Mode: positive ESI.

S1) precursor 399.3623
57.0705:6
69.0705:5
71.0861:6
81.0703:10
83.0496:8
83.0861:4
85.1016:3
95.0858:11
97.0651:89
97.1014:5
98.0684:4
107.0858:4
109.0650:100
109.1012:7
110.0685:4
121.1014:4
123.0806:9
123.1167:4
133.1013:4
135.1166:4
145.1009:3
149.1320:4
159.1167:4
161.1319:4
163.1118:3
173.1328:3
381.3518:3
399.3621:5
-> Putatively Brassicasterol (C28H46O, [M+H]+): CC(C)C(C)C=CC(C)C1CCC2C3CC=C4CC(O)CCC4(C)C3CCC12C. (Lipids and lipid-like molecules / Steroids and steroid derivatives). RT = 9.6 min.
Fragment ions: 71.0861 = C5H11+ (piece *C(C)C(C)C) | 81.0703 = C6H9+ | 83.0496 = C5H7O+ | 85.1016 = C6H13+ | 95.0858 = C7H11+ | 97.0651 = C6H9O+ | 97.1014 = C7H13+ (piece *C=CC(C)C(C)C) | 107.0858 = C8H11+ | 109.0650 = C7H9O+ | 123.0806 = C8H11O+ | 123.1167 = C9H15+ | 135.1166 = C10H15+ | 145.1009 = C11H13+ | 149.1320 = C11H17+ | 159.1167 = C12H15+ | 161.1319 = C12H17+ | 163.1118 = C11H15O+ | 381.3518 = C28H45+ loss of H2O | 399.3621 = precursor

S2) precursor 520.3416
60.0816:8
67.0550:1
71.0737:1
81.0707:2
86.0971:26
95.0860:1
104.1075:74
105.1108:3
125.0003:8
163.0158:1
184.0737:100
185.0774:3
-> lysophosphatidylcholine; LPC 18:2; C26H50NO7P; [M+H]+. RT = 5.7 min.
Fragment ions: 60.0816 = C3H10N+ | 86.0971 = C5H12N+ | 104.1075 = C5H14NO+ | 125.0003 = C2H6O4P+ | 184.0737 = C5H15NO4P+

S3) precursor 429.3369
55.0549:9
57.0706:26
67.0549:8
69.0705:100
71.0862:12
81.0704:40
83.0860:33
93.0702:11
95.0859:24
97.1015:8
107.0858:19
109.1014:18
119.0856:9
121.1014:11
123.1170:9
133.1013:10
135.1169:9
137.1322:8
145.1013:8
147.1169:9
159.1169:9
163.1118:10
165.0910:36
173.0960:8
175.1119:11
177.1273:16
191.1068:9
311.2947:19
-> Putatively Ergosterol peroxide (C28H44O3, [M+H]+): CC(C)C(C)C=CC(C)C1CCC2C1(C)CCC1C23C=CC2(CC(O)CCC12C)OO3. Belongs to Lipids and lipid-like molecules > Steroids and steroid derivatives. RT = 8.2 min.
Fragment ions: 55.0549 = C4H7+ | 57.0706 = C4H9+ | 67.0549 = C5H7+ | 69.0705 = C5H9+ | 71.0862 = C5H11+ (piece *C(C)C(C)C) | 81.0704 = C6H9+ | 83.0860 = C6H11+ | 93.0702 = C7H9+ | 95.0859 = C7H11+ | 97.1015 = C7H13+ (piece *C=CC(C)C(C)C) | 107.0858 = C8H11+ | 109.1014 = C8H13+ | 119.0856 = C9H11+ | 123.1170 = C9H15+ | 133.1013 = C10H13+ | 135.1169 = C10H15+ | 145.1013 = C11H13+ | 147.1169 = C11H15+ | 159.1169 = C12H15+ | 163.1118 = C11H15O+ | 173.0960 = C12H13O+ | 175.1119 = C12H15O+ | 191.1068 = C12H15O2+ | 311.2947 = C20H39O2+

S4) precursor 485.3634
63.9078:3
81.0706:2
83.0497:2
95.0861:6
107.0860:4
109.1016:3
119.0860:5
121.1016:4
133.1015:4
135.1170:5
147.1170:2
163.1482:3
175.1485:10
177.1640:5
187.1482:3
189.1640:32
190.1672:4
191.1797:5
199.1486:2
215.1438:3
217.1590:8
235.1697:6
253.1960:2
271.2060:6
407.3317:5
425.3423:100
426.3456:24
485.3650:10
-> [M+H]+ of C31H48O4; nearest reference COC(=O)C1(C)CCC2(C)CCC3(C)C(=C2C1)CC(=O)C1C2(C)CCC(O)C(C)(C)C2CCC13C, or a close isomer. RT = 7.0 min.
Fragment ions: 81.0706 = C6H9+ | 83.0497 = C5H7O+ | 95.0861 = C7H11+ | 107.0860 = C8H11+ | 109.1016 = C8H13+ | 119.0860 = C9H11+ | 133.1015 = C10H13+ | 135.1170 = C10H15+ | 147.1170 = C11H15+ | 175.1485 = C13H19+ | 177.1640 = C13H21+ | 189.1640 = C14H21+ | 191.1797 = C14H23+ | 199.1486 = C15H19+ | 215.1438 = C15H19O+ | 217.1590 = C15H21O+ | 235.1697 = C15H23O2+ | 253.1960 = C19H25+ | 271.2060 = C19H27O+ | 407.3317 = C29H43O+ loss of C2H6O3 | 425.3423 = C29H45O2+ loss of C2H4O2 | 485.3650 = precursor

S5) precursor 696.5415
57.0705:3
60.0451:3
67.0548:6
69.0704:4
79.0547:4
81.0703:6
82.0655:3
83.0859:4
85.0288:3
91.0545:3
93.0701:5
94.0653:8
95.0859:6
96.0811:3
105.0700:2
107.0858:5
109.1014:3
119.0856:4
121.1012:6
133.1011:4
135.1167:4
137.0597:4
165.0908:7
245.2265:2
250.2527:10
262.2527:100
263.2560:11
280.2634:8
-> C40H73NO8, [M+H]+: HexCer 18:2;O2/16:1 or an isomer (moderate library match). Belongs to hexosylceramide. RT = 9.1 min.
Fragment ions: 91.0545 = C7H7+ | 93.0701 = C7H9+ | 94.0653 = C6H8N+ | 95.0859 = C7H11+ | 96.0811 = C6H10N+ | 105.0700 = C8H9+ | 107.0858 = C8H11+ | 109.1014 = C8H13+ | 119.0856 = C9H11+ | 133.1011 = C10H13+ | 135.1167 = C10H15+ | 245.2265 = C18H29+ | 250.2527 = C17H32N+ | 262.2527 = C18H32N+ | 280.2634 = C18H34NO+

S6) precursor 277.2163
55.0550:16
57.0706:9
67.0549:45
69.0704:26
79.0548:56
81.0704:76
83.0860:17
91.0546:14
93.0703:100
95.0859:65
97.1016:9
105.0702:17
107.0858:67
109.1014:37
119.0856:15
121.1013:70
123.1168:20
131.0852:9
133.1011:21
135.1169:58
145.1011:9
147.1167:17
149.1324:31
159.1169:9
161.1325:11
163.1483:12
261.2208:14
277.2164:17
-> Lipid FA 18:3;O (C18H30O3, [M+H-H2O]+), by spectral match. (fatty acid). RT = 6.3 min.
Fragment ions: 55.0550 = C4H7+ | 57.0706 = C4H9+ | 67.0549 = C5H7+ | 69.0704 = C5H9+ | 79.0548 = C6H7+ | 81.0704 = C6H9+ | 83.0860 = C6H11+ | 91.0546 = C7H7+ | 93.0703 = C7H9+ | 95.0859 = C7H11+ | 97.1016 = C7H13+ | 105.0702 = C8H9+ | 107.0858 = C8H11+ | 109.1014 = C8H13+ | 119.0856 = C9H11+ | 123.1168 = C9H15+ | 131.0852 = C10H11+ | 133.1011 = C10H13+ | 135.1169 = C10H15+ | 145.1011 = C11H13+ | 147.1167 = C11H15+ | 149.1324 = C11H17+ | 159.1169 = C12H15+ | 161.1325 = C12H17+ | 163.1483 = C12H19+ | 277.2164 = precursor

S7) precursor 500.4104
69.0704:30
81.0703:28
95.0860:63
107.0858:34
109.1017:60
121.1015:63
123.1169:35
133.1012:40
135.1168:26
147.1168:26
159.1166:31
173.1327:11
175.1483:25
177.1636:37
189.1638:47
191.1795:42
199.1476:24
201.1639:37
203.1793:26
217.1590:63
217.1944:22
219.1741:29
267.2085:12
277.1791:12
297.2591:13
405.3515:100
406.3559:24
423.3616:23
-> [M+NH4]+ of C32H50O3; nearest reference CC(=O)OC1CC(=O)C2(C)C(CCC3(C)C2CCC2C4(C)CCC(C(C)C)=C4CCC23C)C1(C)C, or a close isomer. RT = 9.3 min.
Fragment ions: 69.0704 = C5H9+ | 81.0703 = C6H9+ | 95.0860 = C7H11+ | 107.0858 = C8H11+ | 109.1017 = C8H13+ | 123.1169 = C9H15+ | 133.1012 = C10H13+ | 135.1168 = C10H15+ | 147.1168 = C11H15+ | 159.1166 = C12H15+ | 173.1327 = C13H17+ | 175.1483 = C13H19+ | 177.1636 = C13H21+ | 189.1638 = C14H21+ | 191.1795 = C14H23+ | 201.1639 = C15H21+ | 203.1793 = C15H23+ | 219.1741 = C15H23O+ | 405.3515 = C30H45+ loss of C2H9NO3 | 423.3616 = C30H47O+ loss of C2H7NO2

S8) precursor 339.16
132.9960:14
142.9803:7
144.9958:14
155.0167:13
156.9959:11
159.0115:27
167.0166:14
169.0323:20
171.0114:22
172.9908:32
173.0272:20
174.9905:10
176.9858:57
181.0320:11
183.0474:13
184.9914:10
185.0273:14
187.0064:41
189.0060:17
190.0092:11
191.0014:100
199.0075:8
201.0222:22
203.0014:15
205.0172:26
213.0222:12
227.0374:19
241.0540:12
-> Not annotated. RT = 7.3 min

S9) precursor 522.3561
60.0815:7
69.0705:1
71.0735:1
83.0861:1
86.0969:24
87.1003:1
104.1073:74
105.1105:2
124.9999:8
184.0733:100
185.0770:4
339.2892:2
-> Lipid: LPC 18:1 (C26H52NO7P, [M+H]+). RT = 6.2 min.
Fragment ions: 60.0815 = C3H10N+ | 86.0969 = C5H12N+ | 104.1073 = C5H14NO+ | 124.9999 = C2H6O4P+ | 184.0733 = C5H15NO4P+

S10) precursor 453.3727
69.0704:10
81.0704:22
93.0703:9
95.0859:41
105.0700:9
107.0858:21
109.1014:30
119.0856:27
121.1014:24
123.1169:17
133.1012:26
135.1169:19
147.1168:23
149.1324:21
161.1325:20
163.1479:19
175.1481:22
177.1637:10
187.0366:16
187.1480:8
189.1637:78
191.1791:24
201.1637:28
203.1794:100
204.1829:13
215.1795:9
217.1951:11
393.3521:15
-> Katonic acid methyl ester, C31H50O3, [M+H-H2O]+, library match (level 2). SMILES COC(=O)C1(C)CCC2(C)CCC3(C)C(=CCC4C5(C)CCC(O)C(C)(C)C5CCC43C)C2C1. Belongs to Prenol lipids. RT = 8.3 min.
Fragment ions: 69.0704 = C5H9+ | 81.0704 = C6H9+ | 93.0703 = C7H9+ | 95.0859 = C7H11+ | 105.0700 = C8H9+ | 107.0858 = C8H11+ | 109.1014 = C8H13+ | 119.0856 = C9H11+ | 123.1169 = C9H15+ | 133.1012 = C10H13+ | 135.1169 = C10H15+ | 147.1168 = C11H15+ | 149.1324 = C11H17+ | 161.1325 = C12H17+ | 163.1479 = C12H19+ | 175.1481 = C13H19+ | 177.1637 = C13H21+ | 187.1480 = C14H19+ | 189.1637 = C14H21+ | 191.1791 = C14H23+ | 201.1637 = C15H21+ | 203.1794 = C15H23+ | 215.1795 = C16H23+ | 217.1951 = C16H25+ | 393.3521 = C29H45+ loss of C2H4O2

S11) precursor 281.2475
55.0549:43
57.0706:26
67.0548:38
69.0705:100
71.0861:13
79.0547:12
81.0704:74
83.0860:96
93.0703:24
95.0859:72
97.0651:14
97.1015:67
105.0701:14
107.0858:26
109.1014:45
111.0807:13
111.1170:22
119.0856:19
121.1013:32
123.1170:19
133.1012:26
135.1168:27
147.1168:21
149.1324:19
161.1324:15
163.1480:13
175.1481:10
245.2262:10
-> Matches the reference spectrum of FA 18:2: C18H32O2, ion [M+H]+. (fatty acid). RT = 5.8 min.
Fragment ions: 57.0706 = C4H9+ | 67.0548 = C5H7+ | 69.0705 = C5H9+ | 71.0861 = C5H11+ | 81.0704 = C6H9+ | 83.0860 = C6H11+ | 93.0703 = C7H9+ | 95.0859 = C7H11+ | 97.0651 = C6H9O+ | 97.1015 = C7H13+ | 105.0701 = C8H9+ | 107.0858 = C8H11+ | 109.1014 = C8H13+ | 111.0807 = C7H11O+ | 111.1170 = C8H15+ | 119.0856 = C9H11+ | 123.1170 = C9H15+ | 133.1012 = C10H13+ | 135.1168 = C10H15+ | 147.1168 = C11H15+ | 149.1324 = C11H17+ | 163.1480 = C12H19+ | 245.2262 = C18H29+ loss of 2 H2O

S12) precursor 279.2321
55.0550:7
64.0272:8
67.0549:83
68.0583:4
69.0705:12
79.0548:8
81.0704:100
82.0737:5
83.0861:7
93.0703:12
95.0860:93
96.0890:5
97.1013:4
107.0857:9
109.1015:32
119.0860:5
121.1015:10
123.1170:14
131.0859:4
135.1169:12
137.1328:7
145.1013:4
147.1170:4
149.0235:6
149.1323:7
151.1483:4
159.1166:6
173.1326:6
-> [M+H]+ of FA 18:3, C18H30O2; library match, given at the level the spectrum supports. (fatty acid). RT = 7.2 min.
Fragment ions: 55.0550 = C4H7+ | 67.0549 = C5H7+ | 69.0705 = C5H9+ | 79.0548 = C6H7+ | 81.0704 = C6H9+ | 83.0861 = C6H11+ | 93.0703 = C7H9+ | 95.0860 = C7H11+ | 97.1013 = C7H13+ | 107.0857 = C8H11+ | 109.1015 = C8H13+ | 119.0860 = C9H11+ | 123.1170 = C9H15+ | 131.0859 = C10H11+ | 135.1169 = C10H15+ | 137.1328 = C10H17+ | 145.1013 = C11H13+ | 147.1170 = C11H15+ | 149.1323 = C11H17+ | 151.1483 = C11H19+

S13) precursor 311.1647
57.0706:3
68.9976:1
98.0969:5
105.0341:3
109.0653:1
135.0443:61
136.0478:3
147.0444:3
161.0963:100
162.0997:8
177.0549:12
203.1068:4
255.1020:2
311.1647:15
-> C20H22O3, seen as [M+H]+. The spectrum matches Avobenzone, COc1ccc(C(=O)CC(=O)c2ccc(C(C)(C)C)cc2)cc1 (MSI level 2). (Phenylpropanoids and polyketides > Linear 1,3-diarylpropanoids). RT = 7.0 min.
Fragment ions: 105.0341 = C7H5O+ benzoyl | 135.0443 = C8H7O2+ methylenedioxybenzyl or methoxybenzoyl | 147.0444 = C9H7O2+ | 161.0963 = C11H13O+ (piece *C(=O)c1ccc(C(C)(C)C)cc1) | 177.0549 = C10H9O3+ (piece *C(=O)CC(=O)c1ccc(OC)cc1) | 203.1068 = C13H15O2+ (piece *C(=O)CC(=O)c1ccc(C(C)(C)C)cc1) | 255.1020 = C16H15O3+ (piece *c1ccc(C(=O)CC(=O)c2ccc(OC)cc2)cc1) | 311.1647 = precursor

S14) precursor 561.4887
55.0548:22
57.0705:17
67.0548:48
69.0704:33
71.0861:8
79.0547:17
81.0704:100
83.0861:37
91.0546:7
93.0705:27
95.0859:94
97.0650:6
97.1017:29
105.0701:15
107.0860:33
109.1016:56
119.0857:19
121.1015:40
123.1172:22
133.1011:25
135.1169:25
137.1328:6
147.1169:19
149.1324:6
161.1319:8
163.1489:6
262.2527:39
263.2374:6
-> Tentative: FA 18:2 (C18H32O2, [2M+H]+). Belongs to fatty acid. RT = 9.7 min.
Fragment ions: 79.0547 = C6H7+ | 81.0704 = C6H9+ | 83.0861 = C6H11+ | 91.0546 = C7H7+ | 93.0705 = C7H9+ | 95.0859 = C7H11+ | 97.0650 = C6H9O+ | 97.1017 = C7H13+ | 105.0701 = C8H9+ | 107.0860 = C8H11+ | 109.1016 = C8H13+ | 119.0857 = C9H11+ | 123.1172 = C9H15+ | 133.1011 = C10H13+ | 135.1169 = C10H15+ | 137.1328 = C10H17+ | 147.1169 = C11H15+ | 149.1324 = C11H17+ | 161.1319 = C12H17+ | 163.1489 = C12H19+

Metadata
Organism or sample type: Euphorbiaceae
MS platform: Q-Exactive Plus
Preparation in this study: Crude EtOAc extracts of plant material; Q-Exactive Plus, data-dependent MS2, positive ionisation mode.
Setting: New Caledonia
Extract: ethyl acetate
Material: plant crude extract
Method: Q-Exactive Plus, ddMS2, positive mode
Data set: New Caledonian Euphorbiaceae part1
MassIVE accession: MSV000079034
